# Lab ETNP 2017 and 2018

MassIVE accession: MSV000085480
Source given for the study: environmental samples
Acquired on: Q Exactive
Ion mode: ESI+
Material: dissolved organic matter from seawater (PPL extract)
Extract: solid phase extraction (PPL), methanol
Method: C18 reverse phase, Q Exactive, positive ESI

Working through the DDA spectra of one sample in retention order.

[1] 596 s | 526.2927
Large (>20%): 93.070 [C7H9+],184.073 [C5H15NO4P+],385.276
Small (<20%): 81.070 [C6H9+],86.096 [C5H12N+],95.086 [C7H11+],97.065 [C6H9O+],105.070 [C8H9+],107.086 [C8H11+],109.065 [C7H9O+],119.085 [C9H11+],121.065 [C8H9O+],121.101 [C9H13+],131.085 [C10H11+],133.101,135.081 [C9H11O+],147.080 [C10H11O+],149.096 [C10H13O+]
Call: Ion formula C27H45NO7P+; adduct and structure open. Class: Glycerophospholipids. Estimated probability 0.99.

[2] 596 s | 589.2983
Large (>20%): 589.297 [C30H46NaO10+ (precursor)]
Small (<20%): 81.070 [C6H9+],93.070 [C7H9+],95.049 [C6H7O+],95.085 [C7H11+],105.070 [C8H9+],107.086 [C8H11+],109.065 [C7H9O+],109.101 [C8H13+],121.101 [C9H13+],131.086 [C10H11+],135.081 [C9H11O+],137.096 [C9H13O+],147.117 [C11H15+],151.111 [C10H15O+],159.117 [C12H15+],173.096 [C12H13O+],333.203 [C18H30NaO4+]
Call: Ion C30H46NaO10+, likely [M+Na]+ of C30H46O10; structure open. Another ion of the same compound would help confirm this. Estimated probability 0.91.

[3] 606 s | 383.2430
Large (>20%): 99.080 [C6H11O+],365.233
Small (<20%): 81.070 [C6H9+],85.065 [C5H9O+],93.070 [C7H9+],95.086 [C7H11+],107.086 [C8H11+],109.101 [C8H13+],119.086 [C9H11+],121.101 [C9H13+],133.101,135.080 [C9H11O+],135.117 [C10H15+],137.060 [C8H9O2+],145.101,251.127,285.169 [C15H25O5+ (C6H10O lost)],347.223
Call: Ion formula C21H35O6+; adduct and structure open. Estimated probability 0.99.

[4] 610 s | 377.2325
Large (>20%): 81.070 [C6H9+],93.070 [C7H9+],95.086 [C7H11+],105.070 [C8H9+],107.085 [C8H11+],109.101 [C8H13+],119.086 [C9H11+],121.101 [C9H13+],123.080 [C8H11O+],133.101,135.081 [C9H11O+],143.085 [C11H11+],145.101,147.117 [C11H15+],161.096 [C11H13O+],173.132 [C13H17+],359.223,377.235 [C22H33O5+ (precursor)]
Call: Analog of 7-hydroxy-1,4a-dimethyl-9-oxo-7-propan-2-yl-2,3,4,4b,5,6,10,10a-octahydrophenanthrene-1-carboxylic acid (CC(C)C1(O)C=C2C(=O)CC3C(C)(C(=O)O)CCCC3(C)C2CC1); mass difference +42.0106, +C2H2O. Ion C22H33O5+, neutral C22H32O5. The formula is firmer than the structure.

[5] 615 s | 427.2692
Large (>20%): 81.070 [C6H9+],93.070 [C7H9+],95.086 [C7H11+],97.028 [C5H5O2+],107.085 [C8H11+],109.101 [C8H13+],165.127 [C11H17O+],171.065 [C8H11O4+]
Small (<20%): 105.070 [C8H9+],119.085 [C9H11+],121.101 [C9H13+],133.101,135.080 [C9H11O+],135.117 [C10H15+],137.096 [C9H13O+],145.101,169.086 [C9H13O3+],203.091 [C9H15O5+]
Call: Ion formula C23H39O7+; adduct and structure open. Estimated probability 1.00.

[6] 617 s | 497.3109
Large (>20%): 83.049 [C5H7O+],93.070 [C7H9+],107.086 [C8H11+],109.101 [C8H13+],123.117 [C9H15+],145.101,151.112 [C10H15O+],159.117 [C12H15+],193.159 [C13H21O+],205.123 [C13H17O2+],229.122 [C15H17O2+],285.185,303.195 [C19H27O3+],393.227 [C22H33O6+],461.290 [C27H41O6+ (2 H2O lost)]
Small (<20%): 81.070 [C6H9+],121.101 [C9H13+],201.128 [C14H17O+]
Call: Ion formula C27H45O8+; adduct and structure open. Estimated probability 0.98.

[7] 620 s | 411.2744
Large (>20%): 109.101 [C8H13+],127.112 [C8H15O+],137.096 [C9H13O+],153.091 [C9H13O2+],193.122 [C12H17O2+],267.159 [C15H23O4+],285.169 [C15H25O5+]
Small (<20%): 81.070 [C6H9+],95.085 [C7H11+],107.085 [C8H11+],113.060 [C6H9O2+],135.080 [C9H11O+],155.106 [C9H15O2+],165.127 [C11H17O+],199.096 [C10H15O4+],211.133 [C12H19O3+],221.154 [C14H21O2+],223.170 [C14H23O2+]
Call: Ion formula C23H39O6+; adduct and structure open. Estimated probability 0.99.

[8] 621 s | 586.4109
Large (>20%): 568.400 [C35H54NO5+ (H2O lost)],586.410 [C35H56NO6+ (precursor)]
Small (<20%): 81.070 [C6H9+],93.070 [C7H9+],95.049 [C6H7O+],95.086 [C7H11+],104.107 [C5H14NO+],105.069 [C8H9+],107.086 [C8H11+],109.065 [C7H9O+],109.101 [C8H13+],111.081 [C7H11O+],119.086 [C9H11+],121.101 [C9H13+],145.101,157.101 [C12H13+],236.201 [C15H26NO+],550.389 [C35H52NO4+ (2 H2O lost)]
Call: Ion formula C35H56NO6+; adduct and structure open. Estimated probability 0.93.

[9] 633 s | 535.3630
Large (>20%): 81.070 [C6H9+],93.070 [C7H9+],95.085 [C7H11+],107.085 [C8H11+],109.101 [C8H13+],113.096 [C7H13O+],119.085 [C9H11+],121.101 [C9H13+],123.117 [C9H15+],135.117 [C10H15+],159.117 [C12H15+],177.127 [C12H17O+],187.112 [C13H15O+],195.138 [C12H19O2+],205.122 [C13H17O2+],241.143 [C13H21O4+],243.210 [C18H27+],283.154 [C15H23O5+]
Call: Ion formula C31H51O7+; adduct and structure open. Estimated probability 0.99.

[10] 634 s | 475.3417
Large (>20%): 81.070 [C6H9+],93.070 [C7H9+],95.086 [C7H11+],105.070 [C8H9+],107.086 [C8H11+],109.101 [C8H13+],119.085 [C9H11+],121.101 [C9H13+],123.117 [C9H15+],133.101,135.117 [C10H15+],145.101,147.117 [C11H15+],149.096 [C10H13O+],155.070 [C8H11O3+],159.117 [C12H15+],173.132 [C13H17+],223.133 [C13H19O3+]
Call: Ion formula C29H47O5+; adduct and structure open. Estimated probability 0.98.

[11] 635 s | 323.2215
Large (>20%): 81.070 [C6H9+],93.070 [C7H9+],95.086 [C7H11+],107.086 [C8H11+],109.065 [C7H9O+],109.101 [C8H13+],119.086 [C9H11+],121.101 [C9H13+],123.117 [C9H15+],133.101,139.112 [C9H15O+],161.096 [C11H13O+],161.133 [C12H17+],179.143 [C12H19O+],187.148,287.202,305.213,323.224 [C19H31O4+ (precursor)]
Call: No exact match. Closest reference: FA 18:2;O3 ([M+H-2H2O]+ 293.2111), shifted by +30.0106 (+CH2O). Ion formula C19H31O4+. Treat the relationship as a lead only.

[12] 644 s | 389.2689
Large (>20%): 81.070 [C6H9+],91.054 [C7H7+],93.070 [C7H9+],95.049 [C6H7O+],95.086 [C7H11+],105.070 [C8H9+],107.086 [C8H11+],109.101 [C8H13+],111.080 [C7H11O+],119.086 [C9H11+],133.101,137.096 [C9H13O+],147.117 [C11H15+],161.096 [C11H13O+],161.132 [C12H17+],179.107 [C11H15O2+],247.169 [C16H23O2+],371.258 [C24H35O3+ (H2O lost)]
Call: Ion formula C24H37O4+; adduct and structure open. Estimated probability 1.00.
